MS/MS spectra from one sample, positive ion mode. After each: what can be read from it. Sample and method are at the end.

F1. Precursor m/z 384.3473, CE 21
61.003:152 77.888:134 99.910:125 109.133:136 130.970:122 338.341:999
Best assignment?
The ion is C23H46NO3+. It comes off at 5.6 min.
Annotated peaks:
  338.341 = C22H44NO+ (CH2O2 lost)

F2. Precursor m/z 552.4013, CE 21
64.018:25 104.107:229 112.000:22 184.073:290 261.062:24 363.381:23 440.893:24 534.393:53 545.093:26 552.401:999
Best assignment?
Lipid: LPC 20:0 (C28H58NO7P, [M+H]+). The spectrum gives chain length, not branching or attachment site. It comes off at 5.6 min.
Annotated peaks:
  552.401 = C28H59NO7P+ (precursor)
  534.393 = C28H57NO6P+ (H2O lost)
  184.073 = C5H15NO4P+
  104.107 = C5H14NO+
  64.018 = C4H2N+

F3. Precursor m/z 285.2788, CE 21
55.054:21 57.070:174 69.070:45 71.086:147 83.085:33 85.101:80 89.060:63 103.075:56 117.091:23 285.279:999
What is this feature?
The ion is C18H37O2+. Class: Fatty Acyls. It comes off at 5.6 min.
Annotated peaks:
  285.279 = C18H37O2+ (precursor)
  117.091 = C6H13O2+
  103.075 = C5H11O2+
  85.101 = C6H13+
  83.085 = C6H11+
  71.086 = C5H11+
  69.070 = C5H9+
  57.070 = C4H9+
  55.054 = C4H7+

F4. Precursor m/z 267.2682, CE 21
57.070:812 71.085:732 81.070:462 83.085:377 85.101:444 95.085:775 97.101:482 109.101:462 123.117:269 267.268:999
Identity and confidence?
The ion is C18H35O+. Class: Fatty Acyls. It comes off at 5.6 min.
Annotated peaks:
  267.268 = C18H35O+ (precursor)
  123.117 = C9H15+
  109.101 = C8H13+
  97.101 = C7H13+
  95.085 = C7H11+
  85.101 = C6H13+
  83.085 = C6H11+
  81.070 = C6H9+
  71.085 = C5H11+
  57.070 = C4H9+

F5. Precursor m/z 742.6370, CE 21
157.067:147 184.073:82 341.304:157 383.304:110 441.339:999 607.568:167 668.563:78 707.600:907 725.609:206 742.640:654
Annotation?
Level 3: DG 18:0_26:6 | C47H80O5 | [M+NH4]+. It comes off at 5.7 min.
Annotated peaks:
  742.640 = C47H84NO5+ (precursor)
  725.609 = C47H81O5+ (NH3 lost)
  341.304 = C21H41O3+

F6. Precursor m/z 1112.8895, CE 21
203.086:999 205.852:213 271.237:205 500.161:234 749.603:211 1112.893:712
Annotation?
No annotation. It comes off at 5.7 min.

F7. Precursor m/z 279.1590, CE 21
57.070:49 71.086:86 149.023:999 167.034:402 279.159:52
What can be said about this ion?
The ion is C16H23O4+. Class: Benzene and substituted derivatives. It comes off at 5.8 min.
Annotated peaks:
  279.159 = C16H23O4+ (precursor)
  167.034 = C8H7O4+
  149.023 = C8H5O3+
  71.086 = C5H11+
  57.070 = C4H9+

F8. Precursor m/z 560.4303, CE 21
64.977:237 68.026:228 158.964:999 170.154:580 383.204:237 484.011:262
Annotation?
Unassigned. It comes off at 5.8 min.

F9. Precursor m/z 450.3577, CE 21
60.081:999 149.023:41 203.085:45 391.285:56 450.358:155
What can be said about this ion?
The ion is C27H48NO4+. It comes off at 5.9 min.
Annotated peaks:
  450.358 = C27H48NO4+ (precursor)
  391.285 = C24H39O4+ (C3H9N lost)
  149.023 = C8H5O3+
  60.081 = C3H10N+

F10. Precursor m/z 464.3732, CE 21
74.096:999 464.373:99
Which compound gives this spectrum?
Best ion formula, uncertain: C28H50NO4+. It comes off at 5.9 min.
Annotated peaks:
  464.373 = C28H50NO4+ (precursor)
  74.096 = C4H12N+

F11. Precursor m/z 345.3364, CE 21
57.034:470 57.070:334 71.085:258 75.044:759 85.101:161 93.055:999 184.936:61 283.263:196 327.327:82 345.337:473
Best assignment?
Lipid MG O-18:0 (C21H44O3, [M+H]+), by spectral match. Class: ether monoacylglycerol. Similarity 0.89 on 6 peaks. It comes off at 6.0 min.
Annotated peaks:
  345.337 = C21H45O3+ (precursor)
  93.055 = C3H9O3+
  85.101 = C6H13+
  75.044 = C3H7O2+
  71.085 = C5H11+
  57.070 = C4H9+
  57.034 = C3H5O+

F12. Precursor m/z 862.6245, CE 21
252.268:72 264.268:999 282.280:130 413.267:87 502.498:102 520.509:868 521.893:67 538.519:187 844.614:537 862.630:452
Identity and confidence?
C46H88NO13+; most likely C46H87NO13 as [M+H]+. No structure assigned. Class: Sphingolipids. It comes off at 6.0 min.
Annotated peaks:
  862.630 = C46H88NO13+ (precursor)
  844.614 = C46H86NO12+ (H2O lost)
  538.519 = C34H68NO3+
  520.509 = C34H66NO2+
  502.498 = C34H64NO+
  282.280 = C18H36NO+
  264.268 = C18H34N+
  252.268 = C17H34N+

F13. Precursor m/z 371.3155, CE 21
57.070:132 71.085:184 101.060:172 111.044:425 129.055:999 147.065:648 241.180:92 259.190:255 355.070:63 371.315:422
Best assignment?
Level 2: Di(2-ethylhexyl) adipate | C22H42O4 | [M+H]+ | CCCCC(CC)COC(=O)CCCCC(=O)OCC(CC)CCCC. (Fatty Acyls). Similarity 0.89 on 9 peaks. It comes off at 6.0 min.
Annotated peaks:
  371.315 = C22H43O4+ (precursor)
  259.190 = C14H27O4+ (piece *OC(=O)CCCCC(=O)OCC(CC)CCCC)
  241.180 = C14H25O3+ (piece *C(=O)CCCCC(=O)OCC(CC)CCCC)
  147.065 = C6H11O4+
  129.055 = C6H9O3+
  111.044 = C6H7O2+
  101.060 = C5H9O2+
  71.085 = C5H11+
  57.070 = C4H9+ (piece *CCCC)

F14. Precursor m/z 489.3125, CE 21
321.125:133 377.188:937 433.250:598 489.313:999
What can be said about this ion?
C29H46O4P+; most likely C29H45O4P as [M+H]+. No structure assigned. It comes off at 6.0 min.
Candidates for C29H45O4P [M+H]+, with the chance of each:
  bis(2,4-ditert-butylphenyl) methyl phosphate, COP(=O)(Oc1ccc(C(C)(C)C)cc1C(C)(C)C)Oc1ccc(C(C)(C)C)cc1C(C)(C)C, p=0.21
  something else, p=0.79
Annotated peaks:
  489.313 = C29H46O4P+ (precursor)
  433.250 = C25H38O4P+ (C4H8 lost)
  377.188 = C21H30O4P+
  321.125 = C17H22O4P+

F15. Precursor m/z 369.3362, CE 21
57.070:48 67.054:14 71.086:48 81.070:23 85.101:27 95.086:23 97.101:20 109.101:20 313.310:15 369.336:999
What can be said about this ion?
The ion is C23H45O3+. It comes off at 6.1 min.
Annotated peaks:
  369.336 = C23H45O3+ (precursor)
  313.310 = C20H41O2+ (C3H4O lost)
  109.101 = C8H13+
  97.101 = C7H13+
  95.086 = C7H11+
  85.101 = C6H13+
  81.070 = C6H9+
  71.086 = C5H11+
  67.054 = C5H7+
  57.070 = C4H9+

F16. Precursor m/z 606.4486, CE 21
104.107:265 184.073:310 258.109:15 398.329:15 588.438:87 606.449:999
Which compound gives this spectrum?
Lipid: LPC 24:1 (C32H64NO7P, [M+H]+). Double-bond position and branching are not determined. It comes off at 6.1 min.
Annotated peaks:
  606.449 = C32H65NO7P+ (precursor)
  588.438 = C32H63NO6P+ (H2O lost)
  258.109 = C8H21NO6P+
  184.073 = C5H15NO4P+
  104.107 = C5H14NO+

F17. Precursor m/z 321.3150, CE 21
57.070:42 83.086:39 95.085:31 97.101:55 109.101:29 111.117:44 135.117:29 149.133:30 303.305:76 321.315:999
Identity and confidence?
The ion is C22H41O+. Class: Fatty Acyls. It comes off at 6.1 min.
Annotated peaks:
  321.315 = C22H41O+ (precursor)
  303.305 = C22H39+ (H2O lost)
  149.133 = C11H17+
  135.117 = C10H15+
  111.117 = C8H15+
  109.101 = C8H13+
  97.101 = C7H13+
  95.085 = C7H11+
  83.086 = C6H11+
  57.070 = C4H9+

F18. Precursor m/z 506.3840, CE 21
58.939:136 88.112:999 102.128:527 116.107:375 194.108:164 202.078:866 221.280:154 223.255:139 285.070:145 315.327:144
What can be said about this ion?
The ion is C30H52NO5+. It comes off at 6.1 min.
Annotated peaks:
  202.078 = C16H10+•
  194.108 = C15H14+•
  116.107 = C6H14NO+
  102.128 = C6H16N+
  88.112 = C5H14N+

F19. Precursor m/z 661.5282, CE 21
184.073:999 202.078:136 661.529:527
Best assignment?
[M+H]+ of SM 31:1;O2, C36H73N2O6P (rule-based lipid annotation). It comes off at 6.2 min.
Annotated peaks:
  661.529 = C36H74N2O6P+ (precursor)
  184.073 = C5H15NO4P+

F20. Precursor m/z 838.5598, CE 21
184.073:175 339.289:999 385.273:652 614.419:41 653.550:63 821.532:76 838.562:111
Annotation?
Best ion formula, uncertain: C46H81NO10P+. It comes off at 6.2 min.
Annotated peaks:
  838.562 = C46H81NO10P+ (precursor)
  821.532 = C46H78O10P+ (NH3 lost)
  653.550 = C43H73O4+
  614.419 = C33H61NO7P+
  385.273 = C25H37O3+
  339.289 = C21H39O3+
  184.073 = C5H15NO4P+

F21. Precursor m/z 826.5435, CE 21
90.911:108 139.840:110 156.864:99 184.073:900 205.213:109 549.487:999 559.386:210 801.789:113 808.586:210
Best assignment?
The ion is C41H81NO13P+. Class: Glycerophospholipids. It comes off at 6.2 min.
Annotated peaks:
  549.487 = C35H65O4+
  184.073 = C5H15NO4P+

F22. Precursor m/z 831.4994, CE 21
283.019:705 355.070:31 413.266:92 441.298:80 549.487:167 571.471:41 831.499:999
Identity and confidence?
C41H77NaO13P+; most likely C41H77O13P as [M+Na]+. No structure assigned. Class: Glycerophospholipids. It comes off at 6.2 min.
Annotated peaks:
  831.499 = C41H77NaO13P+ (precursor)
  549.487 = C35H65O4+
  283.019 = C6H13NaO9P+

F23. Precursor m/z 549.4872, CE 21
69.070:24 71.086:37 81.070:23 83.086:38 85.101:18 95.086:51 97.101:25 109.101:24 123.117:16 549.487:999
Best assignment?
The ion is C35H65O4+. Possibly an in-source product of F21. It comes off at 6.2 min.
Annotated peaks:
  549.487 = C35H65O4+ (precursor)
  123.117 = C9H15+
  109.101 = C8H13+
  97.101 = C7H13+
  95.086 = C7H11+
  85.101 = C6H13+
  83.086 = C6H11+
  81.070 = C6H9+
  71.086 = C5H11+
  69.070 = C5H9+

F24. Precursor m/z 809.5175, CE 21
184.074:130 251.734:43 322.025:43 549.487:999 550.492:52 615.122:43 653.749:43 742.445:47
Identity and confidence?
C41H78O13P+; most likely C41H77O13P as [M+H]+. No structure assigned. Class: Glycerophospholipids. It comes off at 6.3 min.
Annotated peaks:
  549.487 = C35H65O4+
  184.074 = C9H12O4+•

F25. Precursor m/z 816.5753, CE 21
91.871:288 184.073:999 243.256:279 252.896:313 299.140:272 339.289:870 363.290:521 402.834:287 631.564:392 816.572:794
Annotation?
PS 38:2, C44H82NO10P, [M+H]+; phosphatidylserine by its class-specific fragments. It comes off at 6.3 min.
Annotated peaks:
  816.572 = C44H83NO10P+ (precursor)
  631.564 = C41H75O4+
  363.290 = C23H39O3+
  339.289 = C21H39O3+
  299.140 = C15H24O4P+

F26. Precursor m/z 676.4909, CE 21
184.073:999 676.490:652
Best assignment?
Lipid PC 28:1 (C36H70NO8P, [M+H]+); chains and positions are not fixed. It comes off at 6.3 min.
Annotated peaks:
  676.490 = C36H71NO8P+ (precursor)
  184.073 = C5H15NO4P+

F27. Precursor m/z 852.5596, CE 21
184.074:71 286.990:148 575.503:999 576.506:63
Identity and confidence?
Lipid: PI 34:2 (C43H79O13P, [M+NH4]+). It comes off at 6.3 min.
Annotated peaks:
  575.503 = C37H67O4+

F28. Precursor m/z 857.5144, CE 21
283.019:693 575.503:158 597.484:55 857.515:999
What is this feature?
C43H79NaO13P+; most likely C43H79O13P as [M+Na]+. No structure assigned. Class: Glycerophospholipids. It comes off at 6.3 min.
Annotated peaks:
  857.515 = C43H79NaO13P+ (precursor)
  283.019 = C6H13NaO9P+

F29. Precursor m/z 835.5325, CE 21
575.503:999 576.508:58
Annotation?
C43H80O13P+; most likely C43H79O13P as [M+H]+. No structure assigned. Class: Glycerophospholipids. It comes off at 6.3 min.
Annotated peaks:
  575.503 = C37H67O4+

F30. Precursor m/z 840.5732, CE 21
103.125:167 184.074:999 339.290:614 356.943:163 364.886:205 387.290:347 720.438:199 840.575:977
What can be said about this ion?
Lipid PS 40:4 (C46H82NO10P, [M+H]+); chains and positions are not fixed. It comes off at 6.3 min.
Annotated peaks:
  840.575 = C46H83NO10P+ (precursor)
  387.290 = C25H39O3+
  339.290 = C21H39O3+
  184.074 = C5H15NO4P+

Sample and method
Species: Homo sapiens; human cytomegalovirus
Instrument: Thermo Orbitrap Exploris 240
Time: 72 hours post infection
Method: positive mode, reversed phase C18
Dose: 100 ug/mL
Treatment: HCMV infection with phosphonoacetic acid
Material: cultured primary fibroblast cells
Strain: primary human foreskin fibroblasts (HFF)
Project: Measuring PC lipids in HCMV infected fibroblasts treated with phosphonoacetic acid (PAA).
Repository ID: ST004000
